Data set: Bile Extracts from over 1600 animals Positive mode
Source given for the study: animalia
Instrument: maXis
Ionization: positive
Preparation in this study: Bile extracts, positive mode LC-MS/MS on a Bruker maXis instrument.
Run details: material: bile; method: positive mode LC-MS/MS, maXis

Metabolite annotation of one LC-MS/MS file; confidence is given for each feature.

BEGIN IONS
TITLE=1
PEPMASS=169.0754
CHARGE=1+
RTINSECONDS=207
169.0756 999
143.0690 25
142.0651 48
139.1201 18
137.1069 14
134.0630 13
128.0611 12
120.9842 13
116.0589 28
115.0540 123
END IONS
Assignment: Likely formula C11H8N2 ([M+H]+, ion C11H9N2+).
Annotated peaks: m/z 115.0540 C9H7+ | m/z 142.0651 C10H8N+ | m/z 169.0756 C11H9N2+ precursor
Chance of each structure for C11H8N2 [M+H]+: Norharman, c1ccc2c(c1)[nH]c1cnccc12 30% | Carboline, c1ccc2c(c1)[nH]c1ncccc12 9% | 1H-pyrrolo[3,2-h]quinoline, c1cnc2c(c1)ccc1cc[nH]c12 5% | not listed 56%

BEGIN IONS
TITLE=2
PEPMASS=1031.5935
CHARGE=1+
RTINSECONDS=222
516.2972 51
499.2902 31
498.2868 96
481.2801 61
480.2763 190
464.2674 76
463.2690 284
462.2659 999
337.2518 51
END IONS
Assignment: Ion formula C52H91N2O14S2+; adduct and structure open. Class: Steroids and steroid derivatives.
Annotated peaks: m/z 464.2674 C22H42NO7S+
Chance of each structure for C26H45NO7S [2M+H]+: Taurocholic acid, CC(CCC(=O)NCCS(=O)(=O)O)C1CCC2C3C(O)CC4CC(O)CCC4(C)C3CC(O)C12C 30% | CC1CC(O)CC2CC(O)C3C(CC(O)C4(C)C(C(C)CCC(=O)NCCS(=O)(=O)O)CCC34)C12 3% | not listed 67%

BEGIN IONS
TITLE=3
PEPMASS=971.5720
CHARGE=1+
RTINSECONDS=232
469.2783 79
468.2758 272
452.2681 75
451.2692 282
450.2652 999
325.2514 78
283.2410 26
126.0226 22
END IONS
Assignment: Ion formula C50H87N2O12S2+; adduct and structure open. Class: Steroids and steroid derivatives.
Annotated peaks: m/z 325.2514 C23H33O+
Chance of each structure for C25H43NO6S [2M+H]+: CC(CC(=O)NCCS(=O)(=O)O)C1CCC2C3C(O)CC4CC(O)CCC4(C)C3CCC12C 30% | CC(CC(=O)NCCS(=O)(=O)O)C1CCC2C1C(C)CC1C2C(O)CC2CC(O)CCC21C 9% | not listed 61%

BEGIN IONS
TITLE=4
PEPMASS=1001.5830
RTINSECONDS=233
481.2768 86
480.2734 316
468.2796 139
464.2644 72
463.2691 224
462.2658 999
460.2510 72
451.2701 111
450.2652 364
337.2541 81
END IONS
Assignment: Not annotated.

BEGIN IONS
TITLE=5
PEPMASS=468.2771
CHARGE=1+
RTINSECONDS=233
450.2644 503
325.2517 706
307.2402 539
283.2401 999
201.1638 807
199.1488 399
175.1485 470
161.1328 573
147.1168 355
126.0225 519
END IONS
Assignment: Ion formula C25H42NO5S+; adduct and structure open. Class: Steroids and steroid derivatives.
Annotated peaks: m/z 126.0225 C2H8NO3S+ | m/z 147.1168 C11H15+ | m/z 161.1328 C12H17+ | m/z 175.1485 C13H19+ | m/z 201.1638 C15H21+ | m/z 283.2401 C21H31+ | m/z 307.2402 C23H31+ | m/z 325.2517 C23H33O+ | m/z 450.2644 C25H40NO4S+

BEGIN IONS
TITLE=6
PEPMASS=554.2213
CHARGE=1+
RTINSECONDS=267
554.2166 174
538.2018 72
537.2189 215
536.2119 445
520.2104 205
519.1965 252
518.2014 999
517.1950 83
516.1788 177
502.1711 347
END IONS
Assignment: Formula C27H30F2N7O2P ([M+H]+), rings plus double bonds: 16. No structure assigned.
Annotated peaks: m/z 520.2104 C27H30FN6O2P+• | m/z 554.2166 C27H31F2N7O2P+ precursor

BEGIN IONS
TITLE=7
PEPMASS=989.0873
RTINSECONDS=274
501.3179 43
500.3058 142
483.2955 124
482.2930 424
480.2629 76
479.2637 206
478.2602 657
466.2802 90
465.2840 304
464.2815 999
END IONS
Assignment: No confident match or formula.

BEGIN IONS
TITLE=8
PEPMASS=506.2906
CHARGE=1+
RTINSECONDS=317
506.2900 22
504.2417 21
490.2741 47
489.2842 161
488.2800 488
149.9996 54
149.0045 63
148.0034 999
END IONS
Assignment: Likely formula C26H45NO5S ([M+Na]+, ion C26H45NNaO5S+). Class: Steroids and steroid derivatives.
Annotated peaks: m/z 149.9996 C7H4NOS+ | m/z 488.2800 C26H43NNaO4S+ | m/z 506.2900 C26H45NNaO5S+ precursor
Chance of each structure for C26H45NO5S [M+Na]+: CC(CCC(=O)NCCS(=O)(=O)O)C1CCC2C3C(O)CC4CCCCC4(C)C3CCC12C 8% | CC(CCC(=O)NCCS(=O)(=O)O)C1CCC2C3CCC4CC(O)CCC4(C)C3CC(C)C12 4% | not listed 88%

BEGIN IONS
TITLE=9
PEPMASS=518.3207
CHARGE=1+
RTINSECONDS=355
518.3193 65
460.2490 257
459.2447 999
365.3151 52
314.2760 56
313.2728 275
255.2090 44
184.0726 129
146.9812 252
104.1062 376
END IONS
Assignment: Tentative: LPC 16:0 (C24H50NO7P, [M+Na]+). Belongs to lysophosphatidylcholine.
Annotated peaks: m/z 104.1062 C5H14NO+ | m/z 146.9812 C2H5NaO4P+ | m/z 313.2728 C19H37O3+ | m/z 459.2447 C21H41NaO7P+ | m/z 518.3193 C24H50NNaO7P+ precursor

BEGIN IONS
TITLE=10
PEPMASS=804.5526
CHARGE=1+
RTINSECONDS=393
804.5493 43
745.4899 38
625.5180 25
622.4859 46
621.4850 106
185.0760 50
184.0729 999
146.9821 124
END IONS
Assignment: Lipid PC 38:7 (C46H78NO8P, [M+H]+); chains and positions are not fixed.
Annotated peaks: m/z 184.0729 C5H15NO4P+ | m/z 804.5493 C46H79NO8P+ precursor

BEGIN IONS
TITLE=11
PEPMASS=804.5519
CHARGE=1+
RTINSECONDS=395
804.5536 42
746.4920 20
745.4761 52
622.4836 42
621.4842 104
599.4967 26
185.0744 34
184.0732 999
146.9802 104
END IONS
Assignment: Lipid PC 38:7 (C46H78NO8P, [M+H]+); chains and positions are not fixed.
Annotated peaks: m/z 184.0732 C5H15NO4P+ | m/z 622.4836 C40H64NO4+ | m/z 745.4761 C43H70O8P+ | m/z 804.5536 C46H79NO8P+ precursor

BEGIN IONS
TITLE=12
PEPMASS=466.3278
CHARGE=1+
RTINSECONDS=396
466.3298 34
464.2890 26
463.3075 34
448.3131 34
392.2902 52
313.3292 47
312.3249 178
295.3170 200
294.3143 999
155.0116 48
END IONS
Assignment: Likely formula C23H48NO6P ([M+H]+, ion C23H49NO6P+). Class: Glycerophospholipids.
Annotated peaks: m/z 294.3143 C20H40N+ | m/z 312.3249 C20H42NO+ | m/z 392.2902 C20H43NO4P+ | m/z 466.3298 C23H49NO6P+ precursor
Chance of each structure for C23H48NO6P [M+H]+: CCCCCCCCC=CCCCCCCCCNCCOP(=O)(O)OCC(O)CO (in silico) 9% | not listed 91%

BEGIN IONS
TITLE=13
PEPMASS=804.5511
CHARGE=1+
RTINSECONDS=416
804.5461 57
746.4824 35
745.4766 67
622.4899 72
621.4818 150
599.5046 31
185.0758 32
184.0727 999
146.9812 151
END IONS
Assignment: Lipid PC 38:7 (C46H78NO8P, [M+H]+); chains and positions are not fixed.
Annotated peaks: m/z 184.0727 C5H15NO4P+ | m/z 621.4818 C34H70O7P+ | m/z 745.4766 C43H70O8P+ | m/z 804.5461 C46H79NO8P+ precursor

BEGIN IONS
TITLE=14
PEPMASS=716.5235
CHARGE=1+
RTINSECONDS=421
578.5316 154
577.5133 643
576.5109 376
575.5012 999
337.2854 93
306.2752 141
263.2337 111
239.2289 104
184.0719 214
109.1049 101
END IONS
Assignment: Ion formula C39H75NO8P+; adduct and structure open. Class: Glycerophospholipids.
Annotated peaks: m/z 184.0719 C5H15NO4P+ | m/z 337.2854 C18H42O3P+ | m/z 575.5012 C37H67O4+ | m/z 576.5109 C33H71NO4P+

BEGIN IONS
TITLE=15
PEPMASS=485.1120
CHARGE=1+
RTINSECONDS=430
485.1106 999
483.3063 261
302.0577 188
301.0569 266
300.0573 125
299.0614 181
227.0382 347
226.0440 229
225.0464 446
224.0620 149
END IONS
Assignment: Ion formula C23H21F3N2NaO3S+; adduct and structure open. Another ion of the same compound would help confirm this.
Annotated peaks: m/z 227.0382 C11H6F2N2Na+ | m/z 485.1106 C23H21F3N2NaO3S+ precursor

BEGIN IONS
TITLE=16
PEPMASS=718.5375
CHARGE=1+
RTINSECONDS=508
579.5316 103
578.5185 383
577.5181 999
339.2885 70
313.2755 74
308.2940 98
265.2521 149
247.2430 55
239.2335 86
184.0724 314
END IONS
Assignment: Ion formula C39H77NO8P+; adduct and structure open. Class: Glycerophospholipids.
Annotated peaks: m/z 184.0724 C5H15NO4P+ | m/z 265.2521 C18H33O+ | m/z 308.2940 C20H38NO+ | m/z 339.2885 C21H39O3+ | m/z 577.5181 C37H69O4+ | m/z 579.5316 C37H71O4+

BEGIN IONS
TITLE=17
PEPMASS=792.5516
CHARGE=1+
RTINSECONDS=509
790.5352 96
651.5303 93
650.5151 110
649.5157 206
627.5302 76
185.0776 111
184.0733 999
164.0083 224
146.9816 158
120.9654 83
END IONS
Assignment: Ion formula C45H79NO8P+; adduct and structure open. Class: Glycerophospholipids.
Annotated peaks: m/z 184.0733 C5H15NO4P+ | m/z 627.5302 C41H71O4+ | m/z 650.5151 C42H68NO4+

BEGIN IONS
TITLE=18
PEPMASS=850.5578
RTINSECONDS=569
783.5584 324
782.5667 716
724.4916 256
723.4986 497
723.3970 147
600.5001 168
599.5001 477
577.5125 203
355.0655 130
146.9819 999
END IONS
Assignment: No confident match or formula.

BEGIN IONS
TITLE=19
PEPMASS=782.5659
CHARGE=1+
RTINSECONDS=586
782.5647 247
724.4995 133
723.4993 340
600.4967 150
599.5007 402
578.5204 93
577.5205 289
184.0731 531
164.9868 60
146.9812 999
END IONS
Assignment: Lipid PC 34:1 (C42H82NO8P, [M+Na]+); chains and positions are not fixed.
Annotated peaks: m/z 146.9812 C2H5NaO4P+ | m/z 600.4967 C36H67NNaO4+ | m/z 782.5647 C42H82NNaO8P+ precursor

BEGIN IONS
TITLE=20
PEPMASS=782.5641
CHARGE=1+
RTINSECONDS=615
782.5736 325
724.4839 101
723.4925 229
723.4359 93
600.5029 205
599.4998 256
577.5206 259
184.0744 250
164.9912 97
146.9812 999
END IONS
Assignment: Likely formula C42H82NO8P ([M+Na]+, ion C42H82NNaO8P+). Class: Glycerophospholipids.
Annotated peaks: m/z 146.9812 C2H5NaO4P+ | m/z 164.9912 C2H7NaO5P+ | m/z 184.0744 C12H10NO+ | m/z 723.4925 C39H73NaO8P+ | m/z 724.4839 C38H72NNaO8P+ | m/z 782.5736 C42H82NNaO8P+ precursor

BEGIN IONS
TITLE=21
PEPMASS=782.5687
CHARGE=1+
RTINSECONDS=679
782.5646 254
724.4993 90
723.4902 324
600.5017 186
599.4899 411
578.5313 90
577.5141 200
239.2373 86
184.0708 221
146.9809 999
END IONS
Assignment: Likely formula C42H82NO8P ([M+Na]+, ion C42H82NNaO8P+). Class: Glycerophospholipids.
Annotated peaks: m/z 146.9809 C2H5NaO4P+ | m/z 239.2373 C16H31O+ | m/z 577.5141 C35H70NaO4+ | m/z 578.5313 C40H68NO+ | m/z 723.4902 C39H73NaO8P+ | m/z 782.5646 C42H82NNaO8P+ precursor

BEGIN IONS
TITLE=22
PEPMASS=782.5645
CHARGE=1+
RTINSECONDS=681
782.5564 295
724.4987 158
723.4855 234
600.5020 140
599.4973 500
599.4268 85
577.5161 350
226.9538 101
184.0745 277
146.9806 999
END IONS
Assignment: Likely formula C42H82NO8P ([M+Na]+, ion C42H82NNaO8P+). Class: Glycerophospholipids.
Annotated peaks: m/z 146.9806 C2H5NaO4P+ | m/z 184.0745 C12H10NO+ | m/z 599.4973 C37H68NaO4+ | m/z 782.5564 C42H82NNaO8P+ precursor

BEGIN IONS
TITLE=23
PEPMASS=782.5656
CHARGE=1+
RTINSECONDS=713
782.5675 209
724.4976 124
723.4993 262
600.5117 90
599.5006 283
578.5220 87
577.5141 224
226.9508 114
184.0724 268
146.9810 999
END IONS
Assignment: Likely formula C42H82NO8P ([M+Na]+, ion C42H82NNaO8P+). Class: Glycerophospholipids.
Annotated peaks: m/z 146.9810 C2H5NaO4P+ | m/z 577.5141 C35H70NaO4+ | m/z 782.5675 C42H82NNaO8P+ precursor

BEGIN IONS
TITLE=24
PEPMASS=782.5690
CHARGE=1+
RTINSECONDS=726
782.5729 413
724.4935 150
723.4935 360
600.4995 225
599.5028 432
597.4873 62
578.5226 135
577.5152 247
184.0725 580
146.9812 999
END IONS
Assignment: Ion formula C42H82NNaO8P+; adduct and structure open. Class: Glycerophospholipids.
Annotated peaks: m/z 146.9812 C2H5NaO4P+ | m/z 723.4935 C39H73NaO8P+ | m/z 782.5729 C42H82NNaO8P+ precursor
